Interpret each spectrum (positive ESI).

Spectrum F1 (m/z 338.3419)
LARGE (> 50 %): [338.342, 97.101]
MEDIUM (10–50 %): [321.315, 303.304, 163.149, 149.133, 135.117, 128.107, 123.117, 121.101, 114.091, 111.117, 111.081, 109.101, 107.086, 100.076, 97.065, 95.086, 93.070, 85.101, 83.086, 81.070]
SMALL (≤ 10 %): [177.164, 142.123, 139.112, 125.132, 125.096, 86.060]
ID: Ion C22H44NO+, likely [M+H]+ of C22H43NO; structure open. Class: Fatty Acyls. Confidence 0.96. Eluted at 6.2 min.
Assigned peaks: 338.342 C22H44NO+ precursor; 321.315 C22H41O+; 303.304 C22H39+; 177.164 C13H21+; 163.149 C12H19+; 149.133 C11H17+; 142.123 C8H16NO+; 139.112 C9H15O+; 135.117 C10H15+; 128.107 C7H14NO+; 125.132 C9H17+; 125.096 C8H13O+; 123.117 C9H15+; 121.101 C9H13+; 114.091 C6H12NO+; 111.117 C8H15+; 111.081 C7H11O+; 109.101 C8H13+; 107.086 C8H11+; 100.076 C5H10NO+; 97.101 C7H13+; 97.065 C6H9O+; 95.086 C7H11+; 93.070 C7H9+; 86.060 C4H8NO+; 85.101 C6H13+; 83.086 C6H11+; 81.070 C6H9+

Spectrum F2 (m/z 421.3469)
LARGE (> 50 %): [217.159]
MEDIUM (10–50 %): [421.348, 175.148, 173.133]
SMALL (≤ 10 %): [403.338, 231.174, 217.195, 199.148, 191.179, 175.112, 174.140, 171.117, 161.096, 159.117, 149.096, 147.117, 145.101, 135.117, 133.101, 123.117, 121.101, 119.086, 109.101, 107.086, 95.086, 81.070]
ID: The ion is C30H45O+. Confidence 0.98. Eluted at 6.3 min.
Assigned peaks: 421.348 C30H45O+ precursor; 403.338 C30H43+; 217.195 C16H25+; 217.159 C15H21O+; 199.148 C15H19+; 191.179 C14H23+; 175.148 C13H19+; 173.133 C13H17+; 171.117 C13H15+; 159.117 C12H15+; 147.117 C11H15+; 133.101 C10H13+; 123.117 C9H15+; 121.101 C9H13+; 119.086 C9H11+; 109.101 C8H13+; 107.086 C8H11+; 95.086 C7H11+

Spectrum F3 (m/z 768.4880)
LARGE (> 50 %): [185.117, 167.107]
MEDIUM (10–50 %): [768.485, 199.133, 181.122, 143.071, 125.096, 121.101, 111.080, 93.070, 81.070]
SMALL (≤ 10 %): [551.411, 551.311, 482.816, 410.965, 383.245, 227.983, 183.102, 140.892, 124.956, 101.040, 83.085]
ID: C41H66O12, [M+NH4]+: Monactin or an isomer (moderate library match). C1(C)C(=O)OC(CC)CC2CCC(O2)C(C)C(=O)OC(C)CC2CCC(O2)C(C)C(=O)OC(C)CC2CCC(O2)C(C)C(=O)OC(C)CC2CCC1O2. (Phenylpropanoids and polyketides / Macrolides and analogues). Eluted at 5.9 min.
Assigned peaks: 768.485 C41H70NO12+ precursor; 383.245 C21H35O6+; 199.133 C11H19O3+; 185.117 C10H17O3+; 183.102 C10H15O3+; 181.122 C11H17O2+; 167.107 C10H15O2+; 143.071 C7H11O3+; 125.096 C8H13O+; 121.101 C9H13+; 111.080 C7H11O+; 93.070 C7H9+

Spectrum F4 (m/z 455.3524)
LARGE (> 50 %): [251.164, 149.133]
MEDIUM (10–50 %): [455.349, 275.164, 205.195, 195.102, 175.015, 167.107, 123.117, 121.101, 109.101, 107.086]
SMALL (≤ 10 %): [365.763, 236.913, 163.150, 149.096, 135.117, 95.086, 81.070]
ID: The ion is C30H47O3+. Confidence 1.00. Eluted at 6.2 min.
Candidates for C30H46O3 [M+H]+, with the chance of each: CC1=CCCC2(CC(CC(C)C)C3=C(O2)C(C)(C)C(=O)C(C)(C)C3=O)C2CC(C)(C)C2CC1 20%; C=C1CCCC2(C)OC3=C(C(=O)C(C)(C)C(=O)C3(C)C)C(CC(C)C)C2CC2C1CC2(C)C 16%; CC(C)CC1C2=C(OC3(C)C=C4C(C(C)C)CCC(C)C4CC13)C(C)(C)C(=O)C(C)(C)C2=O 12%; C=C1CCC2C(CC(C)C)C3=C(OC2(C)CCC2C1CC2(C)C)C(C)(C)C(=O)C(C)(C)C3=O 7%; something else 45%
Assigned peaks: 455.349 C30H47O3+ precursor; 275.164 C17H23O3+; 251.164 C15H23O3+; 205.195 C15H25+; 195.102 C11H15O3+; 167.107 C10H15O2+; 149.133 C11H17+; 149.096 C10H13O+; 135.117 C10H15+; 123.117 C9H15+; 121.101 C9H13+; 109.101 C8H13+; 107.086 C8H11+; 95.086 C7H11+; 81.070 C6H9+

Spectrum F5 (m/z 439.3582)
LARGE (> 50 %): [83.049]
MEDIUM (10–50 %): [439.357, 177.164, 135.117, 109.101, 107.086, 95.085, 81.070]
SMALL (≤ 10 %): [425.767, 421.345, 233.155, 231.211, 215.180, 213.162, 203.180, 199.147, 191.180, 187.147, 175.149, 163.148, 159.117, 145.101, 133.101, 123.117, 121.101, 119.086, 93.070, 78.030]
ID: The ion is C30H47O2+. Class: Prenol lipids. Confidence 1.00. Eluted at 6.0 min.
Candidates for C30H46O2 [M+H]+, with the chance of each: Olean-12-ene-3,11-dione, CC1(C)CCC2(C)CCC3(C)C(=CC(=O)C4C5(C)CCC(=O)C(C)(C)C5CCC43C)C2C1 8%; CC1(CO)CCC2(C)CCC3(C)C(=CC(=O)C4C5(C)CC=CC(C)(C)C5CCC43C)C2C1 6%; CC(C)=CC(=O)CC(C)C1CCC2(C)C3CCC4C(C)(C)C(=O)CCC45CC35CCC12C 4%; something else 82%
Assigned peaks: 439.357 C30H47O2+ precursor; 421.345 C30H45O+; 191.180 C14H23+; 177.164 C13H21+; 175.149 C13H19+; 159.117 C12H15+; 145.101 C11H13+; 135.117 C10H15+; 133.101 C10H13+; 123.117 C9H15+; 121.101 C9H13+; 119.086 C9H11+; 109.101 C8H13+; 107.086 C8H11+; 95.085 C7H11+; 93.070 C7H9+; 83.049 C5H7O+; 81.070 C6H9+

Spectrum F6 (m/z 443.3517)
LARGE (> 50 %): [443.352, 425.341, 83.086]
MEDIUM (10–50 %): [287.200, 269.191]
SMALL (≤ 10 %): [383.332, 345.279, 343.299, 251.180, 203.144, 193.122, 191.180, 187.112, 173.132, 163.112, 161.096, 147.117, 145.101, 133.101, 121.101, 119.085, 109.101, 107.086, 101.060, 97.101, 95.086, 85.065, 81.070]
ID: Ion formula probably C29H47O3+. Another ion of the same compound would help confirm this. Confidence 0.71. Eluted at 6.0 min.
Assigned peaks: 443.352 C29H47O3+ precursor; 425.341 C29H45O2+; 383.332 C27H43O+; 345.279 C23H37O2+; 343.299 C24H39O+; 287.200 C19H27O2+; 269.191 C19H25O+; 203.144 C14H19O+; 193.122 C12H17O2+; 191.180 C14H23+; 187.112 C13H15O+; 173.132 C13H17+; 163.112 C11H15O+; 161.096 C11H13O+; 147.117 C11H15+; 145.101 C11H13+; 133.101 C10H13+; 121.101 C9H13+; 119.085 C9H11+; 109.101 C8H13+; 107.086 C8H11+; 101.060 C5H9O2+; 97.101 C7H13+; 95.086 C7H11+; 85.065 C5H9O+; 83.086 C6H11+; 81.070 C6H9+

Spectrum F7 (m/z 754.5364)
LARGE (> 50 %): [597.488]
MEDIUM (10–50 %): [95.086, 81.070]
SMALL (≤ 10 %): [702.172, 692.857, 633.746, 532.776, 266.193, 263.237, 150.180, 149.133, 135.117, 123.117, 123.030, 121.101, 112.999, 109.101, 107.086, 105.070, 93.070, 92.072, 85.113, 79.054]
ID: The ion is C40H78NNaO8P+. Another ion of the same compound would help confirm this. Confidence 0.93. Eluted at 6.7 min.
Assigned peaks: 263.237 C18H31O+; 149.133 C11H17+; 135.117 C10H15+; 123.117 C9H15+; 121.101 C9H13+; 109.101 C8H13+; 107.086 C8H11+; 105.070 C8H9+; 95.086 C7H11+; 93.070 C7H9+; 81.070 C6H9+; 79.054 C6H7+

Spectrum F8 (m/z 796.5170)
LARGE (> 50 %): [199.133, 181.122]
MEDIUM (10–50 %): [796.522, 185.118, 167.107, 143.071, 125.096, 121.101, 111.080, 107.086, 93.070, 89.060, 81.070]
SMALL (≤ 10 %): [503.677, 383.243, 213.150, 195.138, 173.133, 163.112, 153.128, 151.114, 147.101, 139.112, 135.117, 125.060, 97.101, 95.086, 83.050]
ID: Level 2: Trinactin | C43H70O12 | [M+NH4]+ | CCC1CC2CCC(O2)C(C)C(=O)OC(CC)CC2CCC(O2)C(C)C(=O)OC(CC)CC2CCC(O2)C(C)C(=O)OC(C)CC2CCC(O2)C(C)C(=O)O1. Belongs to Phenylpropanoids and polyketides / Macrolides and analogues. Eluted at 6.1 min.
Assigned peaks: 796.522 C43H74NO12+ precursor; 383.243 C21H35O6+; 199.133 C11H19O3+; 185.118 C10H17O3+; 181.122 C11H17O2+; 167.107 C10H15O2+; 163.112 C11H15O+; 153.128 C10H17O+; 143.071 C7H11O3+; 135.117 C10H15+; 125.096 C8H13O+; 121.101 C9H13+; 111.080 C7H11O+; 107.086 C8H11+; 93.070 C7H9+; 81.070 C6H9+

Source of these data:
Organism: Cucumis melo
Mass spectrometer: q-exactive
Run details: time: 45 days plant; treatment: untreated seeds (control); material: root
Study: Bacterized plants 2 - control and 3610
Tags: Bacillus, melon
MassIVE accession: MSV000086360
